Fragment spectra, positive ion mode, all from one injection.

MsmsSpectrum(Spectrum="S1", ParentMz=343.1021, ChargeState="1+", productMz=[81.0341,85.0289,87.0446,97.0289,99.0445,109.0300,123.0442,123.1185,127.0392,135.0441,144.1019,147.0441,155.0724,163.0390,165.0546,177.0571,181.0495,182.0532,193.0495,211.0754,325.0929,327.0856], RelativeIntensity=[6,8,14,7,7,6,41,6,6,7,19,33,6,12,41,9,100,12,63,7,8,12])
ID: The ion is C15H19O9+. Estimated probability 0.99. RT 1.7 min.
Assigned peaks: m/z 325.0929 C15H17O8+ loss of H2O; m/z 211.0754 C14H11O2+ loss of CH8O7; m/z 193.0495 C10H9O4+ loss of C5H10O5; m/z 181.0495 C9H9O4+ loss of C6H10O5; m/z 165.0546 C9H9O3+ loss of C6H10O6; m/z 163.0390 C9H7O3+ loss of C6H12O6; m/z 147.0441 C9H7O2+ loss of C6H12O7; m/z 135.0441 C8H7O2+; m/z 127.0392 C6H7O3+; m/z 123.0442 C7H7O2+; m/z 99.0445 C5H7O2+; m/z 97.0289 C5H5O2+; m/z 87.0446 C4H7O2+; m/z 85.0289 C4H5O2+; m/z 81.0341 C5H5O+

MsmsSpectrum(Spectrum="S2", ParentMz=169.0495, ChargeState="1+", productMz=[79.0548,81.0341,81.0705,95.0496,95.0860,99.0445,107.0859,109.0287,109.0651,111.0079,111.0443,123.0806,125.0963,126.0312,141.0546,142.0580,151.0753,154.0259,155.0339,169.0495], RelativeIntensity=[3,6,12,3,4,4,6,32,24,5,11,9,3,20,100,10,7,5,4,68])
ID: The ion is C8H9O4+. Estimated probability 1.00. RT 1.7 min.
Assigned peaks: m/z 169.0495 C8H9O4+ (precursor); m/z 141.0546 C7H9O3+ loss of CO; m/z 126.0312 C6H6O3+•; m/z 111.0443 C6H7O2+ loss of C2H2O2; m/z 111.0079 C5H3O3+ loss of C3H6O; m/z 109.0287 C6H5O2+ loss of C2H4O2; m/z 99.0445 C5H7O2+ loss of C3H2O2; m/z 81.0705 C6H9+ loss of C2O4; m/z 81.0341 C5H5O+ loss of C3H4O3

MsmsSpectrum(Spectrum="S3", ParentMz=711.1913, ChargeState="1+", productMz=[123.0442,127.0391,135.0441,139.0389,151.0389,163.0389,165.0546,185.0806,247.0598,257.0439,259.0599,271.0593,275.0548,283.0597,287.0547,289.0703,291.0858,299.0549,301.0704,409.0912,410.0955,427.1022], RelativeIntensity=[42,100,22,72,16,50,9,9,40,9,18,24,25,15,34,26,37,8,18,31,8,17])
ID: Ion C35H35O16+, likely [M+H]+ of C35H34O16; structure open. Estimated probability 0.98. RT 1.7 min.
Assigned peaks: m/z 427.1022 C22H19O9+; m/z 409.0912 C22H17O8+; m/z 301.0704 C16H13O6+; m/z 299.0549 C16H11O6+; m/z 291.0858 C15H15O6+; m/z 289.0703 C15H13O6+; m/z 287.0547 C15H11O6+; m/z 283.0597 C16H11O5+; m/z 275.0548 C14H11O6+; m/z 271.0593 C15H11O5+; m/z 259.0599 C14H11O5+; m/z 257.0439 C14H9O5+; m/z 247.0598 C13H11O5+; m/z 185.0806 C9H13O4+; m/z 165.0546 C9H9O3+; m/z 163.0389 C9H7O3+; m/z 151.0389 C8H7O3+; m/z 139.0389 C7H7O3+; m/z 135.0441 C8H7O2+; m/z 127.0391 C6H7O3+; m/z 123.0442 C7H7O2+
Structure candidates for C35H34O16 [M+H]+, most likely first: Oc1cc(O)c2c(c1)OC(c1ccc(O)c(O)c1)C(OC1OCC(O)C(O)C1O)C2c1c(O)cc(O)c2c1OC(c1ccc(O)c(O)c1)C(O)C2 (in silico) (0.16); Oc1cc(O)c2c(c1)OC(c1ccc(O)c(O)c1)C(O)C2c1c(OC2OCC(O)C(O)C2O)cc(O)c2c1OC(c1ccc(O)c(O)c1)C(O)C2 (0.06); other (0.78)

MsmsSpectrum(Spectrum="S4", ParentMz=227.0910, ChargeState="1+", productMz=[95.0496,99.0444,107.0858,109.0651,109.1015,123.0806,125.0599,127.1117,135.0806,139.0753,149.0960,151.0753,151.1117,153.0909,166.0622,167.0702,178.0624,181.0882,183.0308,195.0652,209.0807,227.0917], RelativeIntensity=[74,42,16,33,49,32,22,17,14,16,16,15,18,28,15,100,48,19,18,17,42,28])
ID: The ion is C11H15O5+. Estimated probability 0.99. RT 1.7 min.
Assigned peaks: m/z 227.0917 C11H15O5+ (precursor); m/z 209.0807 C11H13O4+ loss of H2O; m/z 195.0652 C10H11O4+ loss of CH4O; m/z 178.0624 C10H10O3+•; m/z 167.0702 C9H11O3+ loss of C2H4O2; m/z 166.0622 C9H10O3+•; m/z 153.0909 C9H13O2+ loss of C2H2O3; m/z 151.0753 C9H11O2+ loss of C2H4O3; m/z 149.0960 C10H13O+ loss of CH2O4; m/z 139.0753 C8H11O2+ loss of C3H4O3; m/z 135.0806 C9H11O+ loss of C2H4O4; m/z 127.1117 C8H15O+ loss of C3O4; m/z 125.0599 C7H9O2+ loss of C4H6O3; m/z 109.1015 C8H13+ loss of C3H2O5; m/z 109.0651 C7H9O+ loss of C4H6O4; m/z 107.0858 C8H11+ loss of C3H4O5; m/z 99.0444 C5H7O2+ loss of C6H8O3; m/z 95.0496 C6H7O+ loss of C5H8O4

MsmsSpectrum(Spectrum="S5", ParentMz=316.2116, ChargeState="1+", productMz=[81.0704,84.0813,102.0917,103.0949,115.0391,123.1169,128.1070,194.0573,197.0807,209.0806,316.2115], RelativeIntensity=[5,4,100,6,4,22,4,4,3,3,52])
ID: Ion C16H30NO5+, likely [M+H]+ of C16H29NO5; structure open. Estimated probability 0.91. RT 1.8 min.
Assigned peaks: m/z 316.2115 C16H30NO5+ (precursor); m/z 128.1070 C7H14NO+ loss of C9H16O4; m/z 123.1169 C9H15+ loss of C7H15NO5; m/z 115.0391 C5H7O3+; m/z 102.0917 C5H12NO+; m/z 81.0704 C6H9+
Structure candidates for C16H29NO5 [M+H]+, most likely first: COC(=O)CCC(=O)OCCN1C(C)(C)CC(O)CC1(C)C (0.11); CC1(C)CC(OC(=O)CCCC(=O)O)CC(C)(C)N1CCO (in silico) (0.03); COC(=O)CCC(=O)OC1CC(C)(C)N(CCO)C(C)(C)C1 (in silico) (0.03); other (0.83)

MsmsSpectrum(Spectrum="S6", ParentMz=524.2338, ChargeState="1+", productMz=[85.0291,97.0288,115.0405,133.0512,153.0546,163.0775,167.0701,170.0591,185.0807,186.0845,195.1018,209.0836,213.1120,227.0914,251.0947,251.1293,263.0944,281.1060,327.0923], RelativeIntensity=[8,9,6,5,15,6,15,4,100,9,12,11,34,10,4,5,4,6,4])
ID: Ion C22H38NO13+, likely [M+NH4]+ of C22H34O13; structure open. Estimated probability 0.98. RT 1.8 min.
Assigned peaks: m/z 227.0914 C11H15O5+; m/z 213.1120 C11H17O4+; m/z 209.0836 C14H11NO+•; m/z 195.1018 C11H15O3+; m/z 185.0807 C9H13O4+; m/z 167.0701 C9H11O3+; m/z 153.0546 C8H9O3+; m/z 97.0288 C5H5O2+; m/z 85.0291 C4H5O2+

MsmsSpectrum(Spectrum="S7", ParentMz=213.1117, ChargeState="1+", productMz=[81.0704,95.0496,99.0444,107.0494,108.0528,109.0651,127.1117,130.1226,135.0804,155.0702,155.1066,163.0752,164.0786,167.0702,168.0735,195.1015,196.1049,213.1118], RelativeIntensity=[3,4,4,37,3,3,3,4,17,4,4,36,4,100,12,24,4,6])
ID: The ion is C11H17O4+. Estimated probability 1.00. RT 1.8 min.
Assigned peaks: m/z 213.1118 C11H17O4+ (precursor); m/z 195.1015 C11H15O3+ loss of H2O; m/z 167.0702 C9H11O3+ loss of C2H6O; m/z 163.0752 C10H11O2+ loss of CH6O2; m/z 135.0804 C9H11O+ loss of C2H6O3; m/z 107.0494 C7H7O+ loss of C4H10O3; m/z 99.0444 C5H7O2+ loss of C6H10O2

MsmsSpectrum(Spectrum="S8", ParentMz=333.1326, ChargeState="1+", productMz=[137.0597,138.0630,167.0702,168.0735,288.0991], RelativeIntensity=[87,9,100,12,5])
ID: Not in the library, but it fragments like Epiafzelechin Trimethyl Ether (COc1ccc(C2Oc3cc(OC)cc(OC)c3CC2O)cc1) offset by +15.9949 = +O. That gives C18H20O6 ([M+H]+). Likely change: an extra oxygen (hydroxylated or oxidized form). The link is tentative. RT 1.8 min.
Assigned peaks: m/z 167.0702 C9H11O3+ loss of C9H10O3; m/z 137.0597 C8H9O2+ loss of C10H12O4

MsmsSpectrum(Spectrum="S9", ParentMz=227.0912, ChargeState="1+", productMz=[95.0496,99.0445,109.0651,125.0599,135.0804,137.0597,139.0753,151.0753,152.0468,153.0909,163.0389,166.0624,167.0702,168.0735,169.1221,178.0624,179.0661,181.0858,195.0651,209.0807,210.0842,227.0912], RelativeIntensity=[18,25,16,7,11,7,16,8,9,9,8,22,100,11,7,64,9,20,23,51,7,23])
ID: The ion is C11H15O5+. Estimated probability 1.00. RT 1.8 min.
Assigned peaks: m/z 227.0912 C11H15O5+ (precursor); m/z 209.0807 C11H13O4+ loss of H2O; m/z 195.0651 C10H11O4+ loss of CH4O; m/z 181.0858 C10H13O3+ loss of CH2O2; m/z 178.0624 C10H10O3+•; m/z 167.0702 C9H11O3+ loss of C2H4O2; m/z 166.0624 C9H10O3+•; m/z 163.0389 C9H7O3+ loss of C2H8O2; m/z 153.0909 C9H13O2+ loss of C2H2O3; m/z 151.0753 C9H11O2+ loss of C2H4O3; m/z 139.0753 C8H11O2+ loss of C3H4O3; m/z 137.0597 C8H9O2+ loss of C3H6O3; m/z 135.0804 C9H11O+ loss of C2H4O4; m/z 125.0599 C7H9O2+ loss of C4H6O3; m/z 109.0651 C7H9O+ loss of C4H6O4; m/z 99.0445 C5H7O2+ loss of C6H8O3; m/z 95.0496 C6H7O+ loss of C5H8O4

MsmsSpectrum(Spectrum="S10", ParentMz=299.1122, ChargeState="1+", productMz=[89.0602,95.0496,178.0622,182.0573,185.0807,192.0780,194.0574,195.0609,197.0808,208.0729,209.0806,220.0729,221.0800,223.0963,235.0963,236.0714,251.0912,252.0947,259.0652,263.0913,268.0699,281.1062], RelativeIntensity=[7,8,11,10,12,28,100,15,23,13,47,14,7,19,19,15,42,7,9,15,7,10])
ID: The ion is C14H19O7+. Estimated probability 0.98. RT 1.8 min.
Assigned peaks: m/z 263.0913 C14H15O5+ loss of 2 H2O; m/z 251.0912 C13H15O5+ loss of CH4O2; m/z 235.0963 C13H15O4+ loss of CH2O2 + H2O; m/z 223.0963 C12H15O4+ loss of C2H4O3; m/z 220.0729 C12H12O4+•; m/z 209.0806 C11H13O4+ loss of C3H6O3; m/z 208.0729 C11H12O4+•; m/z 197.0808 C10H13O4+ loss of C4H6O3; m/z 194.0574 C10H10O4+•; m/z 192.0780 C11H12O3+•; m/z 185.0807 C9H13O4+ loss of C5H6O3; m/z 182.0573 C9H10O4+•; m/z 178.0622 C10H10O3+•; m/z 95.0496 C6H7O+; m/z 89.0602 C4H9O2+

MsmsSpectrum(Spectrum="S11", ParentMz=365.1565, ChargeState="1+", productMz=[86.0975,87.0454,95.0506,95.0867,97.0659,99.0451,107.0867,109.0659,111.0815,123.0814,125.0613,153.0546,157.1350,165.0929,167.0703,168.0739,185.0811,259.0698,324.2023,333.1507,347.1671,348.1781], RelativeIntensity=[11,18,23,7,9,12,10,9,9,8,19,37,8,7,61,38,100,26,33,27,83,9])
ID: Unknown. RT 1.9 min.

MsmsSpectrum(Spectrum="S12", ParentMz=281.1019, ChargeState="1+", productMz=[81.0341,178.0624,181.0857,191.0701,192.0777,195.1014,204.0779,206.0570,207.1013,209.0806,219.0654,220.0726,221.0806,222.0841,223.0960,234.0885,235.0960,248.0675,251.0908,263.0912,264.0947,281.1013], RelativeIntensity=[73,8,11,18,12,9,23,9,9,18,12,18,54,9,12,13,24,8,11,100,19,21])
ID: The ion is C14H17O6+. Estimated probability 0.99. RT 1.9 min.
Assigned peaks: m/z 281.1013 C14H17O6+ (precursor); m/z 263.0912 C14H15O5+ loss of H2O; m/z 251.0908 C13H15O5+ loss of CH2O; m/z 235.0960 C13H15O4+ loss of CH2O2; m/z 234.0885 C13H14O4+•; m/z 223.0960 C12H15O4+ loss of C2H2O2; m/z 221.0806 C12H13O4+ loss of C2H4O2; m/z 220.0726 C12H12O4+•; m/z 219.0654 C12H11O4+ loss of C2H6O2; m/z 209.0806 C11H13O4+ loss of C3H4O2; m/z 207.1013 C12H15O3+ loss of C2H2O3; m/z 204.0779 C12H12O3+•; m/z 195.1014 C11H15O3+ loss of C3H2O3; m/z 192.0777 C11H12O3+•; m/z 191.0701 C11H11O3+ loss of C3H6O3; m/z 181.0857 C10H13O3+ loss of C4H4O3; m/z 81.0341 C5H5O+

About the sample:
Source given for the study: environmental samples
Instrument: Q-Exactive
Preparation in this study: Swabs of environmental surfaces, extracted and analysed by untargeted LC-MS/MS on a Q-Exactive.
Setting: human habitat
Material: environmental swab
Title: MS Human Habitat Group 2
